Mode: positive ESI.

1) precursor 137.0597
Abundant (>40%): [91.0552 [C7H7+]]
Less abundant (10-40%): [121.0629 / 137.0622]
Low abundance (<10%): [91.0182 / 92.0492 / 119.0821 / 120.0552]
Result: Likely formula C8H8O2 ([M+H]+, ion C8H9O2+). RT 2.9 min.
Ranked candidates for C8H8O2 [M+H]+: Phenylacetic acid, O=C(O)Cc1ccccc1 (0.20); something else (0.80)

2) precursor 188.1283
Abundant (>40%): [118.0864 [C5H12NO2+] / 188.1282 [precursor]]
Less abundant (10-40%): [142.1238 [C8H16NO+] / 160.0764 / 170.1172 [C9H16NO2+]]
Low abundance (<10%): [119.0889 / 143.1281 / 161.0810]
Result: Likely formula C9H17NO3 ([M+H]+, ion C9H18NO3+). Likely class: Carboxylic acids and derivatives. RT 2.7 min.

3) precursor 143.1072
Abundant (>40%): [143.1054 [precursor]]
Less abundant (10-40%): [107.0842 [C8H11+] / 125.0963 [C8H13O+] / 126.1063]
Low abundance (<10%): [97.0873 / 108.0638 / 114.0899]
Result: Likely formula C8H14O2 ([M+H]+, ion C8H15O2+). RT 1.3 min.
Ranked candidates for C8H14O2 [M+H]+: gamma-Octanolactone, CCCCC1CCC(=O)O1 (0.47); 4-hydroxy-2,4-dimethylcyclohexan-1-one, CC1CC(C)(O)CCC1=O (0.06); 6a-ethyl-3,3a,5,6-tetrahydro-2H-furo[3,2-b]furan, CCC12CCOC1CCO2 (0.03); something else (0.44)

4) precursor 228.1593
Abundant (>40%): [184.1339 [C10H18NO2+] / 228.1590 [precursor]]
Less abundant (10-40%): [182.1559 [C11H20NO+] / 193.1206 [C12H17O2+] / 210.1481 [C12H20NO2+] / 211.1333 [C12H19O3+]]
Low abundance (<10%): [154.1587 [C10H20N+] / 166.0651 / 166.1254 / 175.1160 / 182.0850 / 182.1309 / 185.1386 / 192.1381 [C12H18NO+]]
Result: Ion formula C12H22NO3+; adduct and structure open. RT 2.3 min.

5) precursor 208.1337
Abundant (>40%): [208.1333 [precursor]]
Less abundant (10-40%): [121.0649 [C8H9O+] / 138.0927 [C8H12NO+]]
Low abundance (<10%): [93.0732 / 98.1043 / 105.0696 [C8H9+] / 122.0692 / 139.0970]
Result: Ion formula C12H18NO2+; adduct and structure open. RT 2.9 min.

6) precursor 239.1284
Abundant (>40%): [163.0757 [C10H11O2+]]
Less abundant (10-40%): [105.0338 [C7H5O+] / 164.0800]
Result: Likely formula C13H18O4 ([M+H]+, ion C13H19O4+). RT 4.0 min.
Ranked candidates for C13H18O4 [M+H]+: 1-(2-hydroxypropoxy)propan-2-yl benzoate, CC(O)COCC(C)OC(=O)c1ccccc1 (0.30); 3-(3-hydroxypropoxy)propyl benzoate, O=C(OCCCOCCCO)c1ccccc1 (0.12); 2-(2-hydroxypropoxy)propyl benzoate, CC(O)COC(C)COC(=O)c1ccccc1 (0.06); 1-(1-hydroxypropan-2-yloxy)propan-2-yl benzoate, CC(CO)OCC(C)OC(=O)c1ccccc1 (0.06); 2-(1-hydroxypropan-2-yloxy)propyl benzoate, CC(CO)OC(C)COC(=O)c1ccccc1 (0.03); something else (0.43)

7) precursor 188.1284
Abundant (>40%): [118.0857 [C5H12NO2+] / 132.1016 [C6H14NO2+] / 142.1208 [C8H16NO+] / 170.1178 [C9H16NO2+] / 188.1264 [precursor]]
Less abundant (10-40%): [86.0985 / 142.0899 / 143.1305 / 144.1337 / 170.0871 / 171.1271]
Low abundance (<10%): [100.0437 / 151.1133 / 171.1051]
Result: Likely formula C9H17NO3 ([M+H]+, ion C9H18NO3+). RT 2.7 min.

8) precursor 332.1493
Abundant (>40%): [149.0611 [C9H9O2+]]
Less abundant (10-40%): [149.0313 / 213.1638 [C16H21+] / 315.1271]
Low abundance (<10%): [107.0384 / 150.0641 / 171.0677 / 176.0721 [C10H10NO2+] / 185.1601 / 191.1546 / 205.0884 / 243.1029 [C15H15O3+] / 270.1542 / 279.7857]
Result: Ion formula C18H22NO5+; adduct and structure open. RT 1.2 min.
Ranked candidates for C18H18O5 [M+NH4]+: Diethylene glycol dibenzoate, O=C(OCCOCCOC(=O)c1ccccc1)c1ccccc1 (0.30); something else (0.70)

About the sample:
Source given for the study: environmental samples
Instrument: maXis
Run details: material: soil swab near human cadaver; setting: semi-arid steppe facility; treatment: cadaver decomposition; method: reverse phase C18, positive ESI, maXis II
Data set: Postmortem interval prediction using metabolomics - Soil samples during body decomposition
